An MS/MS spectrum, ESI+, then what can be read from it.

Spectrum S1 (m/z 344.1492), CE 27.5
(344.1492 100) [precursor]
(103.0546 60) [C8H7+]
(196.0969 34) [C10H14NO3+ (loss of C9H8O2)]
(107.0495 28) [C7H7O+]
(79.0549 22) [C6H7+]
(131.0492 20) [C9H7O+]
(166.0863 11) [C9H12NO2+ (loss of C10H10O3)]
(72.0815 5) [C4H10N+]
(164.1063 4)
(105.0703 4) [C8H9+]
(165.0913 3) [C10H13O2+ (loss of C9H9NO3)]
(137.0595 3) [C8H9O2+]
(164.0710 3) [C9H10NO2+ (loss of C10H12O3)]
(93.0703 3) [C7H9+]
(95.0499 2) [C6H7O+]
(85.0291 2)
(149.0600 2)
(121.0652 2)
(86.0972 1)
(165.0782 1)
(166.0502 1)
(171.1492 1)
(197.1004 1)
(199.1454 1)
(55.0550 1)
(104.0579 1)
(91.0547 1)
(97.0287 1)
Composition C19H22NO5+; not identified further. Estimated probability 0.98.
